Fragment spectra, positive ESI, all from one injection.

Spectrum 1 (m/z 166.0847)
top, 50-100%: 103.0531 [C8H7+],120.0793 [C8H10N+ phenylalanine immonium] | mid, 4-15%: 79.0538 [C6H7+],91.0532 [C7H7+ benzyl/tropylium],93.0689 [C7H9+],95.0482 [C6H7O+],104.0566,105.0437,121.0830 | low, 0-4%: 119.0714
Interpretation: C9H11NO2, seen as [M+H]+; assigned to Phenylalanine, NC(Cc1ccccc1)C(=O)O. (p = 0.94). RT 31 s.
Structure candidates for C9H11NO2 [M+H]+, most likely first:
- Phenylalanine, NC(Cc1ccccc1)C(=O)O (94%)
- other (6%)

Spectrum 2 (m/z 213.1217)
top, 50-100%: 123.0902 [C7H11N2+],135.0905 [C8H11N2+],147.0896,149.1064 [C9H13N2+],177.1010 [C10H13N2O+] | high, 15-50%: 121.0746 [C7H9N2+],122.0832 [C7H10N2+•],195.1113 [C10H15N2O2+],213.1210 [precursor] | mid, 4-15%: 151.0849 [C8H11N2O+]
Interpretation: C10H17N2O3+; most likely C10H16N2O3 as [M+H]+. No structure assigned. (p = 0.99). RT 43 s.
Structure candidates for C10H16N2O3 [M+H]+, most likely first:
- 4-(5,6-dimethylpyrazin-2-yl)butane-1,2,3-triol, Cc1ncc(CC(O)C(O)CO)nc1C (13%)
- Cc1cnc(C)c(CC(O)C(O)CO)n1 (in silico) (6%)
- Cc1cnc(CC(O)C(O)CO)c(C)n1 (in silico) (3%)
- other (78%)

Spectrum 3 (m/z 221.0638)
top, 50-100%: 111.0064 [C5H3O3+],139.0011 | high, 15-50%: 68.9969 [C3HO2+],115.0374 [C5H7O3+],129.0168 [C5H5O4+],133.0480 [C5H9O4+],157.0481 [C7H9O4+] | mid, 4-15%: 87.0067 [C3H3O3+],140.0049,157.0118 [C6H5O5+]
Interpretation: C8H13O7+; most likely C8H12O7 as [M+H]+. No structure assigned. Class: Carboxylic acids and derivatives. (p = 1.00). RT 48 s.
Structure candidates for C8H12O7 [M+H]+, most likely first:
- 2-(2-ethoxy-2-oxoethyl)-2-hydroxybutanedioic acid, CCOC(=O)CC(O)(CC(=O)O)C(=O)O (40%)
- Citronensauredimethylester, COC(=O)CC(O)(CC(=O)OC)C(=O)O (4%)
- 3-ethoxycarbonyl-3-hydroxypentanedioic acid, CCOC(=O)C(O)(CC(=O)O)CC(=O)O (3%)
- other (53%)

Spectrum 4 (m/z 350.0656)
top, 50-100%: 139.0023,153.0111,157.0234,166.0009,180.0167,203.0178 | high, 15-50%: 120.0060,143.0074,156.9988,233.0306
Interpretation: Unassigned. RT 52 s.

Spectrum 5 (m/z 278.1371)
top, 50-100%: 140.1059 [C8H14NO+] | high, 15-50%: 121.0282 [C7H5O2+],278.1384 [precursor] | mid, 4-15%: 91.0557,122.0966 [C8H12N+],136.0753 [C8H10NO+],141.1091,201.0491
Interpretation: C15H20NO4+; most likely C15H19NO4 as [M+H]+. No structure assigned. (p = 1.00). RT 77 s.

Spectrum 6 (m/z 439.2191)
top, 50-100%: 147.0433 [C9H7O2+],277.1647 [C14H21N4O2+] | high, 15-50%: 260.1408 [C19H18N+],439.2180 [precursor] | mid, 4-15%: 114.1017 [C5H12N3+],148.0456,218.1141,235.1412,319.1793,403.1972 [C20H27N4O5+]
Interpretation: C20H31N4O7+; most likely C20H30N4O7 as [M+H]+. No structure assigned. Class: Cinnamic acids and derivatives. (p = 0.99). RT 105 s.
Structure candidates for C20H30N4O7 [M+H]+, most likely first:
- N=C(NCCCCNC(=O)C=Cc1ccc(O)cc1)NC1OC(CO)C(O)C(O)C1O (in silico) (15%)
- other (85%)

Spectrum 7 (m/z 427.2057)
top, 50-100%: 177.0534 [C10H9O3+] | high, 15-50%: 145.0268 [C9H5O2+],178.0584 | mid, 4-15%: 146.0310,147.0474,165.0872,198.1106 [C10H16NO3+],236.9845,265.1466,343.1657
Interpretation: C20H31N2O8+; most likely C20H30N2O8 as [M+H]+. No structure assigned. (p = 0.93). RT 116 s.
Structure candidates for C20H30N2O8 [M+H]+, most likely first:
- COc1cc(C=CC(=O)NCCCCNCC(=O)C(O)C(O)C(O)CO)ccc1O (in silico) (21%)
- other (79%)

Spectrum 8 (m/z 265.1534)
top, 50-100%: 145.0275 [C9H5O2+],177.0536 [C10H9O3+ feruloyl acylium] | high, 15-50%: 117.0336 [C8H5O+],149.0580 [C9H9O2+] | mid, 4-15%: 146.0310,178.0560 | low, 0-4%: 89.0379 [C7H5+],118.0365,134.0351,147.0342
Interpretation: Putatively Feruloylputrescine (C14H20N2O3, [M+H]+): COc1cc(C=CC(=O)NCCCCN)ccc1O. RT 119 s.

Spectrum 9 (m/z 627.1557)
top, 50-100%: 303.0483 [C15H11O7+] | high, 15-50%: 304.0512,624.0324 | mid, 4-15%: 625.0317 | low, 0-4%: 465.1000,623.0334
Interpretation: The ion is C27H31O17+. (p = 0.99). RT 187 s.
Structure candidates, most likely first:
- Delphinidin 3,5-diglucoside, OCC1OC(Oc2cc3c(OC4OC(CO)C(O)C(O)C4O)cc(O)cc3[o+]c2-c2cc(O)c(O)c(O)c2)C(O)C(O)C1O as [M]+ (18%)
- q-Gal-glu, O=c1c(OC2OC(CO)C(O)C(O)C2O)c(-c2ccc(O)c(O)c2)oc2cc(OC3OC(CO)C(O)C(O)C3O)cc(O)c12 as [M+H]+ (8%)
- other (74%)

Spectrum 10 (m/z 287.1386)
top, 50-100%: 269.1281 [C16H17N2O2+] | high, 15-50%: 147.0426 [C9H7O2+],182.0820 [C12H10N2+•],201.0540 [C12H9O3+],208.0991 [C14H12N2+•],209.1069 [C14H13N2+],233.1059 [C16H13N2+],251.1185,270.1301 | mid, 4-15%: 287.1358 [precursor]
Interpretation: C16H19N2O3+; most likely C16H18N2O3 as [M+H]+. No structure assigned. (p = 0.97). RT 189 s.
Structure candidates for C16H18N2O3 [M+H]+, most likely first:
- 5-(9H-pyrido[3,4-b]indol-1-yl)pentane-1,2,5-triol, OCC(O)CCC(O)c1nccc2c1[nH]c1ccccc12 (in silico) (7%)
- CC(C(O)CO)C(O)c1nccc2c1[nH]c1ccccc12 (in silico) (5%)
- OCC(O)C(O)CCc1nccc2c1[nH]c1ccccc12 (in silico) (3%)
- other (85%)

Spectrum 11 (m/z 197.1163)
top, 50-100%: 105.0691 [C8H9+],133.1003 [C10H13+] | high, 15-50%: 91.0536 [C7H7+],107.0850 [C8H11+],161.0951 [C11H13O+],179.1064 [C11H15O2+] | mid, 4-15%: 93.0698 [C7H9+],119.0843 [C9H11+],135.1157 [C10H15+],146.0718
Interpretation: Neutral formula C11H16O3 ([M+H]+); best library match Loliolide, SMILES CC1(C)CC(O)CC2(C)OC(=O)C=C12. Regioisomers cannot be ruled out by MS2. RT 221 s.

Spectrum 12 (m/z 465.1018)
top, 50-100%: 303.0481 [C15H11O7+] | high, 15-50%: 229.0681,304.0534 | mid, 4-15%: 139.0017,247.0783,257.0983,463.1971 | low, 0-4%: 129.0175,268.0762,315.0884
Interpretation: The ion is C21H21O12+. (p = 0.95). RT 226 s.
Structure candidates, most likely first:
- Delphinidin 3-galactoside, [O-]c1c(O)cc(-c2[o+]c3cc(O)cc(O)c3cc2OC2OC(CO)C(O)C(O)C2O)cc1O as [M+H]+ (22%)
- Delphinidin 3-galactoside, OCC1OC(Oc2cc3c(O)cc(O)cc3[o+]c2-c2cc(O)c(O)c(O)c2)C(O)C(O)C1O as [M]+ (18%)
- Isoquercitroside, O=c1c(OC2OC(C(O)CO)C(O)C2O)c(-c2ccc(O)c(O)c2)oc2cc(O)cc(O)c12 as [M+H]+ (6%)
- Hyperoside, O=c1c(OC2OC(CO)C(O)C(O)C2O)c(-c2ccc(O)c(O)c2)oc2cc(O)cc(O)c12 as [M+H]+ (4%)
- other (50%)

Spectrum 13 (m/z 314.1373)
top, 50-100%: 121.0635 [C8H9O+],145.0262,177.0536 [C10H9O3+ feruloyl acylium] | high, 15-50%: 103.0534 [C8H7+],117.0326 [C8H5O+],149.0602 | mid, 4-15%: 93.0691 [C7H9+],146.0294,178.0549,224.1636
Interpretation: [M+H]+ of feruloyltyramine (C18H19NO4); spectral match. COc1cc(C=CC(=O)NCCc2ccc(O)cc2)ccc1O. RT 267 s.

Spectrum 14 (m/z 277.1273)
top, 50-100%: 133.0483 [C5H9O4+],139.0018,157.0488 [C7H9O4+] | high, 15-50%: 111.0074 [C5H3O3+],115.0383 [C5H7O3+],129.0170 [C5H5O4+] | mid, 4-15%: 68.9963 [C3HO2+],105.0152,157.0128,158.0513
Interpretation: [M+H]+ of Triethyl citrate (C12H20O7); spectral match. CCOC(=O)CC(O)(CC(=O)OCC)C(=O)OCC A positional isomer or stereoisomer could give the same spectrum. RT 286 s.

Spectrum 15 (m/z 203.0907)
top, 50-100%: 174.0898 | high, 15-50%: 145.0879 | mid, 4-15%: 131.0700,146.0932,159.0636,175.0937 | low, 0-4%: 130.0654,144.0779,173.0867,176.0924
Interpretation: Unassigned. RT 287 s.

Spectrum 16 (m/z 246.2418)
top, 50-100%: 246.2416 [precursor] | mid, 4-15%: 88.0759,102.0902,106.0858,201.1136,202.2140,228.2309 [C14H30NO+] | low, 0-4%: 70.0658,184.2041 [C12H26N+],244.2095
Interpretation: The ion is C14H32NO2+. (p = 1.00). RT 303 s.

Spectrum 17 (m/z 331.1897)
top, 50-100%: 215.1056 [C14H15O2+],285.1844 [C19H25O2+] | high, 15-50%: 191.1060 [C12H15O2+],197.0943 [C14H13O+],225.1257 [C16H17O+],229.1203 [C15H17O2+],243.1379 [C16H19O2+],267.1733 [C19H23O+] | mid, 4-15%: 173.0591 [C11H9O2+],203.1058 [C13H15O2+]
Interpretation: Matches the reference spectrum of carnosol. Formula C20H26O4, ion [M+H]+, structure CC(C)c1cc2c(c(O)c1O)C13CCCC(C)(C)C1CC2OC3=O. Isomers are not excluded. RT 399 s.

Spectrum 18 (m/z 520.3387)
top, 50-100%: 184.0726 [C5H15NO4P+] | high, 15-50%: 104.1064 [C5H14NO+],520.3386 [precursor] | mid, 4-15%: 124.9990 [C2H6O4P+],185.0760,502.3278 [C26H49NO6P+] | low, 0-4%: 86.0962,258.1093,337.2734
Interpretation: Fragments are those of a lysophosphatidylcholine. Mass fits LPC 18:2, C26H50NO7P, as [M+H]+. Double-bond position and branching are not determined. RT 409 s.

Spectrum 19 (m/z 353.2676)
top, 50-100%: 261.2207 [C18H29O+] | high, 15-50%: 81.0701 [C6H9+],93.0693 [C7H9+],95.0853 [C7H11+],107.0852 [C8H11+],109.1014 [C8H13+],121.0996,133.1010 [C10H13+],135.1153 [C10H15+],149.1316 [C11H17+]
Interpretation: The ion is C21H37O4+. (p = 1.00). RT 412 s.

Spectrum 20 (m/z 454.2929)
top, 50-100%: 313.2737 [C19H37O3+] | high, 15-50%: 314.2760 | mid, 4-15%: 119.0851 [C9H11+],133.0959,147.1173,282.2796,283.2816,451.3008 | low, 0-4%: 107.0852,123.1163
Interpretation: Lipid: LPE 16:0 (C21H44NO7P, [M+H]+). RT 418 s.

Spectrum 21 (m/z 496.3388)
top, 50-100%: 184.0725 [C5H15NO4P+] | high, 15-50%: 104.1062 [C5H14NO+],496.3387 [precursor] | mid, 4-15%: 124.9991 [C2H6O4P+],185.0755,313.2729 [C19H37O3+] | low, 0-4%: 86.0962,258.1110,478.3283
Interpretation: Level 3: LPC 16:0 | C24H50NO7P | [M+H]+. RT 420 s.

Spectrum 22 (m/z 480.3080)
top, 50-100%: 339.2886 [C21H39O3+] | high, 15-50%: 313.2749 [C22H35N+•],337.2750,340.2934 | mid, 4-15%: 109.1003 [C8H13+],135.1182,147.1136,173.1316 [C13H17+],308.2934 [C20H38NO+],309.2939
Interpretation: Fragments are those of a lysophosphatidylethanolamine. Mass fits LPE 18:1, C23H46NO7P, as [M+H]+. Double-bond position and branching are not determined. RT 428 s.

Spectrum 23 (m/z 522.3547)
top, 50-100%: 184.0726 [C5H15NO4P+] | high, 15-50%: 104.1063 [C5H14NO+],522.3551 [precursor] | mid, 4-15%: 86.0961 [C5H12N+],124.9993 [C2H6O4P+],185.0757,504.3430 [C26H51NO6P+] | low, 0-4%: 258.1088,339.2884
Interpretation: Fragments are those of a lysophosphatidylcholine. Mass fits LPC 18:1, C26H52NO7P, as [M+H]+. RT 432 s.

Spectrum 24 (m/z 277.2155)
top, 50-100%: 81.0699 [C6H9+],93.0696 [C7H9+],95.0856 [C7H11+],277.2144 [precursor] | high, 15-50%: 79.0545 [C6H7+],95.0490 [C6H7O+],107.0854 [C8H11+],109.0995,147.1162 [C11H15+],151.1099
Interpretation: The ion is C18H29O2+. (p = 1.00). RT 441 s.

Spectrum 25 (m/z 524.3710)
top, 50-100%: 184.0726 [C5H15NO4P+] | high, 15-50%: 104.1067 [C5H14NO+],524.3685 [precursor] | mid, 4-15%: 125.0002,185.0759,341.3059,506.3563 [C26H53NO6P+] | low, 0-4%: 86.0959,258.1100,507.3675
Interpretation: Level 3: LPC 18:0 | C26H54NO7P | [M+H]+. Branching and the place of the chain on the backbone are not determined. RT 458 s.

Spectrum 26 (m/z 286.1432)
top, 50-100%: 201.0542 [C12H9O3+] | high, 15-50%: 115.0541 [C9H7+],135.0433 [C8H7O2+],143.0472,171.0427 [C11H7O2+],202.0568 | mid, 4-15%: 151.0971,173.0592 [C11H9O2+],284.2961,286.1412 [precursor]
Interpretation: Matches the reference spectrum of Piperine. Formula C17H19NO3, ion [M+H]+, structure O=C(C=CC=Cc1ccc2c(c1)OCO2)N1CCCCC1. RT 552 s.

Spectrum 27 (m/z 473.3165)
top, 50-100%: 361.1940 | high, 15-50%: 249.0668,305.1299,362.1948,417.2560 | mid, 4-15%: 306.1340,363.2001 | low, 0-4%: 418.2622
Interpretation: Not annotated. RT 586 s.

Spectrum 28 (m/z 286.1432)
top, 50-100%: 135.0428 [C8H7O2+],201.0535 [C12H9O3+] | high, 15-50%: 143.0485 [C10H7O+],171.0431 [C11H7O2+],202.0567,228.8929 | mid, 4-15%: 115.0544 [C9H7+],173.0594 [C11H9O2+],210.8808,286.1405 [precursor]
Interpretation: The ion is C17H20NO3+. (p = 1.00). RT 645 s.

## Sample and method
Source given for the study: food metagenome
Instrument: maXis
Study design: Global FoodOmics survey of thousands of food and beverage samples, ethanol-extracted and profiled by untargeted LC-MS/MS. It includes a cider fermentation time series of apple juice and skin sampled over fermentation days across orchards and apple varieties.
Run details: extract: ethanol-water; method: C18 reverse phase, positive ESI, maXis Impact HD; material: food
Dataset: GFOP - Food - Plate1-26;28
